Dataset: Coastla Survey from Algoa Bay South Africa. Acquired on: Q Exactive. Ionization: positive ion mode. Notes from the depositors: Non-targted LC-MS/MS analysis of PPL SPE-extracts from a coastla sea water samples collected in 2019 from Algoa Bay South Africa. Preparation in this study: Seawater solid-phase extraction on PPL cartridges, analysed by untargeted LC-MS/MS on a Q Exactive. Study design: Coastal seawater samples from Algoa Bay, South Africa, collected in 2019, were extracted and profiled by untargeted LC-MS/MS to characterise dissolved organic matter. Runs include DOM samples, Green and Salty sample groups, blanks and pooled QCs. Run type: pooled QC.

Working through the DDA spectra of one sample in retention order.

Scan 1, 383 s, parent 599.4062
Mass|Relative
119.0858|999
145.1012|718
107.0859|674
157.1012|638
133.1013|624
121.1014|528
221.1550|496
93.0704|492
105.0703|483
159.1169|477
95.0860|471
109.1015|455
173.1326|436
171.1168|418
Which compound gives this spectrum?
Ion formula C40H55O4+; adduct and structure open. Likely class: Prenol lipids.
Peak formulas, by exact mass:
  m/z 93.0704 C7H9+
  m/z 95.0860 C7H11+
  m/z 105.0703 C8H9+
  m/z 107.0859 C8H11+
  m/z 109.1015 C8H13+
  m/z 119.0858 C9H11+
  m/z 121.1014 C9H13+
  m/z 133.1013 C10H13+
  m/z 145.1012 C11H13+
  m/z 157.1012 C12H13+
  m/z 159.1169 C12H15+
  m/z 171.1168 C13H15+
  m/z 173.1326 C13H17+

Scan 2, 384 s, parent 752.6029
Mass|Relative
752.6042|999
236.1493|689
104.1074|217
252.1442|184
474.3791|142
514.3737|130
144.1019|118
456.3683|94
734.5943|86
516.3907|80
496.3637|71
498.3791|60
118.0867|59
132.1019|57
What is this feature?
Best ion formula, uncertain: C44H82NO8+.
Peak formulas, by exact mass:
  m/z 104.1074 C5H14NO+
  m/z 118.0867 C5H12NO2+
  m/z 132.1019 C6H14NO2+
  m/z 144.1019 C7H14NO2+
  m/z 236.1493 C10H22NO5+
  m/z 252.1442 C10H22NO6+
  m/z 456.3683 C26H50NO5+
  m/z 474.3791 C26H52NO6+
  m/z 496.3637 C28H50NO6+
  m/z 498.3791 C28H52NO6+
  m/z 514.3737 C28H52NO7+
  m/z 516.3907 C28H54NO7+
  m/z 734.5943 C44H80NO7+ (H2O lost)
  m/z 752.6042 C44H82NO8+ precursor

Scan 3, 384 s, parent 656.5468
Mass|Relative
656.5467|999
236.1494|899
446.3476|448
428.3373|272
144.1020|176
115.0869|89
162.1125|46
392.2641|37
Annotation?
DGTS 28:0, C38H73NO7, [M+H]+; DGTS or DGTA betaine lipid by its class-specific fragments.
Peak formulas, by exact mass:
  m/z 144.1020 C7H14NO2+
  m/z 162.1125 C7H16NO3+
  m/z 236.1494 C10H22NO5+
  m/z 392.2641 C19H38NO7+
  m/z 428.3373 C24H46NO5+
  m/z 446.3476 C24H48NO6+
  m/z 656.5467 C38H74NO7+ precursor

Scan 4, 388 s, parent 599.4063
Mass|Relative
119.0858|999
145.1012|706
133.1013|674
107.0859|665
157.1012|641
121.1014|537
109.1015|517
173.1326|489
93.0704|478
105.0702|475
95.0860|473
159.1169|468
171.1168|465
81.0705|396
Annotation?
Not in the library, but it fragments like Astaxanthin (CC(C=CC=C(C)C=CC1C(C)C(=O)C(=O)CC1(C)C)=CC=CC=C(C)C=CC=C(C)C=CC1C(C)C(=O)C(=O)CC1(C)C) offset by +2.0157 = +H2. That gives C40H54O4 ([M+H]+). Suggests two more hydrogens (a reduced form). Treat the relationship as a lead only.
Peak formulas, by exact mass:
  m/z 81.0705 C6H9+
  m/z 93.0704 C7H9+
  m/z 95.0860 C7H11+
  m/z 105.0702 C8H9+
  m/z 107.0859 C8H11+
  m/z 109.1015 C8H13+
  m/z 119.0858 C9H11+
  m/z 121.1014 C9H13+
  m/z 133.1013 C10H13+
  m/z 145.1012 C11H13+
  m/z 157.1012 C12H13+
  m/z 159.1169 C12H15+
  m/z 171.1168 C13H15+
  m/z 173.1326 C13H17+

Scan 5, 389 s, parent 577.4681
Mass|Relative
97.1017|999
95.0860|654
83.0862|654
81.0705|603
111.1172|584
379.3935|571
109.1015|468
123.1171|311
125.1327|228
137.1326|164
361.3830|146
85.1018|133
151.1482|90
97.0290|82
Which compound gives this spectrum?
[M+H]+ of C32H64O8: CC(O)CCCCCCCCCCCCCCCCCCCCCC(O)CCOC1OC(CO)C(O)C(O)C1O, or an isomer much like it. Likely class: Fatty Acyls.
Peak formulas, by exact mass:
  m/z 81.0705 C6H9+
  m/z 83.0862 C6H11+
  m/z 85.1018 C6H13+
  m/z 95.0860 C7H11+
  m/z 97.0290 C5H5O2+
  m/z 97.1017 C7H13+
  m/z 109.1015 C8H13+
  m/z 111.1172 C8H15+
  m/z 123.1171 C9H15+
  m/z 125.1327 C9H17+
  m/z 137.1326 C10H17+
  m/z 151.1482 C11H19+
  m/z 379.3935 C26H51O+ (C6H14O7 lost)
Ranked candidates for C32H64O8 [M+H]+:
  CC(O)CCCCCCCCCCCCCCCCCCCCCC(O)CCOC1OC(CO)C(O)C(O)C1O 39%
  other 61%

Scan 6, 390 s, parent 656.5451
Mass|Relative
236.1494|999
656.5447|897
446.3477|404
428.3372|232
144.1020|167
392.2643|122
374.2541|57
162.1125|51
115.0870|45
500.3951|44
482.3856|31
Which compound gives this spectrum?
Level 3: DGTS 28:0 | C38H73NO7 | [M+H]+.
Peak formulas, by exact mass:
  m/z 144.1020 C7H14NO2+
  m/z 162.1125 C7H16NO3+
  m/z 236.1494 C10H22NO5+
  m/z 374.2541 C19H36NO6+
  m/z 392.2643 C19H38NO7+
  m/z 428.3372 C24H46NO5+
  m/z 446.3477 C24H48NO6+
  m/z 500.3951 C28H54NO6+ (C10H20O lost)
  m/z 656.5447 C38H74NO7+ precursor

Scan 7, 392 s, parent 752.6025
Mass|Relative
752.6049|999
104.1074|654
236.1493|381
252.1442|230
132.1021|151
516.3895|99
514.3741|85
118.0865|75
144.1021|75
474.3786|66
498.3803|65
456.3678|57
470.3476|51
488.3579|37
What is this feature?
Best ion formula, uncertain: C44H82NO8+.
Peak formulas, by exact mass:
  m/z 104.1074 C5H14NO+
  m/z 118.0865 C5H12NO2+
  m/z 132.1021 C6H14NO2+
  m/z 144.1021 C7H14NO2+
  m/z 236.1493 C10H22NO5+
  m/z 252.1442 C10H22NO6+
  m/z 456.3678 C26H50NO5+
  m/z 470.3476 C26H48NO6+
  m/z 474.3786 C26H52NO6+
  m/z 488.3579 C26H50NO7+
  m/z 498.3803 C28H52NO6+
  m/z 514.3741 C28H52NO7+
  m/z 516.3895 C28H54NO7+
  m/z 752.6049 C44H82NO8+ precursor

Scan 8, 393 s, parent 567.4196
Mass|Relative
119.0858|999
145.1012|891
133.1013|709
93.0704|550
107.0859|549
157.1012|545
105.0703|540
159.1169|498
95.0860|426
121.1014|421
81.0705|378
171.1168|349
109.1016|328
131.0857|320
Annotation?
Ion formula C40H55O2+; adduct and structure open. Likely class: Prenol lipids.
Peak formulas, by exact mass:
  m/z 81.0705 C6H9+
  m/z 93.0704 C7H9+
  m/z 95.0860 C7H11+
  m/z 105.0703 C8H9+
  m/z 107.0859 C8H11+
  m/z 109.1016 C8H13+
  m/z 119.0858 C9H11+
  m/z 121.1014 C9H13+
  m/z 131.0857 C10H11+
  m/z 133.1013 C10H13+
  m/z 145.1012 C11H13+
  m/z 157.1012 C12H13+
  m/z 159.1169 C12H15+
  m/z 171.1168 C13H15+

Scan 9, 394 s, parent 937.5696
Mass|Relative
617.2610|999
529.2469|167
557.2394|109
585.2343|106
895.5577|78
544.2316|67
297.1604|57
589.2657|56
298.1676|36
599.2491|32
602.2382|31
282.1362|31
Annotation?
No confident match or formula.

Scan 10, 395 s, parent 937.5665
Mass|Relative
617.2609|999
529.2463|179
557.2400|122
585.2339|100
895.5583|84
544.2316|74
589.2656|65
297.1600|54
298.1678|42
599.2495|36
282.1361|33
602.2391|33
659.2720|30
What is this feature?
Unknown.

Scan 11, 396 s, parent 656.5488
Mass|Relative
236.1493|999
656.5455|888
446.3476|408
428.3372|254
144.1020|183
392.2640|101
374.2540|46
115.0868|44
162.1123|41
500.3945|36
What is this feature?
[M+H]+ of DGTS 28:0, C38H73NO7 (rule-based lipid annotation).
Peak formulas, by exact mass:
  m/z 144.1020 C7H14NO2+
  m/z 162.1123 C7H16NO3+
  m/z 236.1493 C10H22NO5+
  m/z 374.2540 C19H36NO6+
  m/z 392.2640 C19H38NO7+
  m/z 428.3372 C24H46NO5+
  m/z 446.3476 C24H48NO6+
  m/z 656.5455 C38H74NO7+ precursor

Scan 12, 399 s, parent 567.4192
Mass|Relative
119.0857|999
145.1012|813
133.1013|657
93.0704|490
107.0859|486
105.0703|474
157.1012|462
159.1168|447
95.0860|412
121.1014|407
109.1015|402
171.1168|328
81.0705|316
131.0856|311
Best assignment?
Ion formula C40H55O2+; adduct and structure open. Likely class: Prenol lipids.
Peak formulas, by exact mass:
  m/z 81.0705 C6H9+
  m/z 93.0704 C7H9+
  m/z 95.0860 C7H11+
  m/z 105.0703 C8H9+
  m/z 107.0859 C8H11+
  m/z 109.1015 C8H13+
  m/z 119.0857 C9H11+
  m/z 121.1014 C9H13+
  m/z 131.0856 C10H11+
  m/z 133.1013 C10H13+
  m/z 145.1012 C11H13+
  m/z 157.1012 C12H13+
  m/z 159.1168 C12H15+
  m/z 171.1168 C13H15+

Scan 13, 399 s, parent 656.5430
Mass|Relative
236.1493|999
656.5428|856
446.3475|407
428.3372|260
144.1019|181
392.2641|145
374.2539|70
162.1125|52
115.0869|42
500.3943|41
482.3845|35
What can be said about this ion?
Level 3: DGTS 28:0 | C38H73NO7 | [M+H]+.
Peak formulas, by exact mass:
  m/z 144.1019 C7H14NO2+
  m/z 162.1125 C7H16NO3+
  m/z 236.1493 C10H22NO5+
  m/z 374.2539 C19H36NO6+
  m/z 392.2641 C19H38NO7+
  m/z 428.3372 C24H46NO5+
  m/z 446.3475 C24H48NO6+
  m/z 500.3943 C28H54NO6+ (C10H20O lost)
  m/z 656.5428 C38H74NO7+ precursor

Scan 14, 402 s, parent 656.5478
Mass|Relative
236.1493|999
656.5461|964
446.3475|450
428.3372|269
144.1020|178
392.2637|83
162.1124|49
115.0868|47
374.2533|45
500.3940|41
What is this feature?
DGTS 28:0, C38H73NO7, [M+H]+; DGTS or DGTA betaine lipid by its class-specific fragments.
Peak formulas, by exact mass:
  m/z 144.1020 C7H14NO2+
  m/z 162.1124 C7H16NO3+
  m/z 236.1493 C10H22NO5+
  m/z 374.2533 C19H36NO6+
  m/z 392.2637 C19H38NO7+
  m/z 428.3372 C24H46NO5+
  m/z 446.3475 C24H48NO6+
  m/z 500.3940 C28H54NO6+ (C10H20O lost)
  m/z 656.5461 C38H74NO7+ precursor

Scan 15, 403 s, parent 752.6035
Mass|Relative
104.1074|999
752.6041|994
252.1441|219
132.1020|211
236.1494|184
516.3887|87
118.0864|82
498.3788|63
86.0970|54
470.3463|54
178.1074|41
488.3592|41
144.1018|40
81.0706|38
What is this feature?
Best ion formula, uncertain: C44H82NO8+.
Peak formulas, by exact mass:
  m/z 86.0970 C5H12N+
  m/z 104.1074 C5H14NO+
  m/z 118.0864 C5H12NO2+
  m/z 132.1020 C6H14NO2+
  m/z 178.1074 C7H16NO4+
  m/z 236.1494 C10H22NO5+
  m/z 252.1441 C10H22NO6+
  m/z 470.3463 C26H48NO6+
  m/z 488.3592 C26H50NO7+
  m/z 498.3788 C28H52NO6+
  m/z 516.3887 C28H54NO7+
  m/z 752.6041 C44H82NO8+ precursor

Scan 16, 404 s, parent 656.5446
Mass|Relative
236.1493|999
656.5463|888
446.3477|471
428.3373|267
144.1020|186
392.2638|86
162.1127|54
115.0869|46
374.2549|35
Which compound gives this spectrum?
DGTS or DGTA betaine lipid; DGTS 28:0; C38H73NO7; [M+H]+.
Peak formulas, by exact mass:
  m/z 144.1020 C7H14NO2+
  m/z 162.1127 C7H16NO3+
  m/z 236.1493 C10H22NO5+
  m/z 392.2638 C19H38NO7+
  m/z 428.3373 C24H46NO5+
  m/z 446.3477 C24H48NO6+
  m/z 656.5463 C38H74NO7+ precursor

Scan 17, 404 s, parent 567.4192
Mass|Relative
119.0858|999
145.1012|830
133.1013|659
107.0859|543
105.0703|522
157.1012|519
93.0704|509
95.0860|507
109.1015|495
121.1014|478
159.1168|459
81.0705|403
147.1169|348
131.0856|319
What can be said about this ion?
Ion formula C40H55O2+; adduct and structure open. Likely class: Prenol lipids.
Peak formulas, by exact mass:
  m/z 81.0705 C6H9+
  m/z 93.0704 C7H9+
  m/z 95.0860 C7H11+
  m/z 105.0703 C8H9+
  m/z 107.0859 C8H11+
  m/z 109.1015 C8H13+
  m/z 119.0858 C9H11+
  m/z 121.1014 C9H13+
  m/z 131.0856 C10H11+
  m/z 133.1013 C10H13+
  m/z 145.1012 C11H13+
  m/z 147.1169 C11H15+
  m/z 157.1012 C12H13+
  m/z 159.1168 C12H15+

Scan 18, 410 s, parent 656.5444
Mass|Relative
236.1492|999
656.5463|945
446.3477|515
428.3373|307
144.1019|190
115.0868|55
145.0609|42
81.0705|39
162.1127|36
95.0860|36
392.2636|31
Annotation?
Level 3: DGTS 28:0 | C38H73NO7 | [M+H]+.
Peak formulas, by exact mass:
  m/z 144.1019 C7H14NO2+
  m/z 236.1492 C10H22NO5+
  m/z 428.3373 C24H46NO5+
  m/z 446.3477 C24H48NO6+
  m/z 656.5463 C38H74NO7+ precursor

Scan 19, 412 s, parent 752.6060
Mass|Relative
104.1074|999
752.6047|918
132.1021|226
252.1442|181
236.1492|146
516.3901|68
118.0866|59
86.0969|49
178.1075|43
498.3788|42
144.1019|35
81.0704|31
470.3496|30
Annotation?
Best ion formula, uncertain: C44H82NO8+.
Peak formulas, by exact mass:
  m/z 86.0969 C5H12N+
  m/z 104.1074 C5H14NO+
  m/z 118.0866 C5H12NO2+
  m/z 132.1021 C6H14NO2+
  m/z 178.1075 C7H16NO4+
  m/z 236.1492 C10H22NO5+
  m/z 252.1442 C10H22NO6+
  m/z 498.3788 C28H52NO6+
  m/z 516.3901 C28H54NO7+
  m/z 752.6047 C44H82NO8+ precursor

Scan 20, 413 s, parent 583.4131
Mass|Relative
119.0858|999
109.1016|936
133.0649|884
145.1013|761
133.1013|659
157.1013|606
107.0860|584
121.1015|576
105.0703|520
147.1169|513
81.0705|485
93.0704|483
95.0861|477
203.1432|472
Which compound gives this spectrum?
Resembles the [M+H]+ spectrum of Astaxanthin (CC(C=CC=C(C)C=CC1C(C)C(=O)C(=O)CC1(C)C)=CC=CC=C(C)C=CC=C(C)C=CC1C(C)C(=O)C(=O)CC1(C)C, m/z 597.3938); the precursor differs by +H2 -O. Ion C40H55O3+, neutral C40H54O3. Probably a carbonyl reduced to CH2; the site is not known. The scaffold is a hypothesis.
Peak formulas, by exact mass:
  m/z 81.0705 C6H9+
  m/z 93.0704 C7H9+
  m/z 95.0861 C7H11+
  m/z 105.0703 C8H9+
  m/z 107.0860 C8H11+
  m/z 109.1016 C8H13+
  m/z 119.0858 C9H11+
  m/z 121.1015 C9H13+
  m/z 133.0649 C9H9O+
  m/z 133.1013 C10H13+
  m/z 145.1013 C11H13+
  m/z 147.1169 C11H15+
  m/z 157.1013 C12H13+
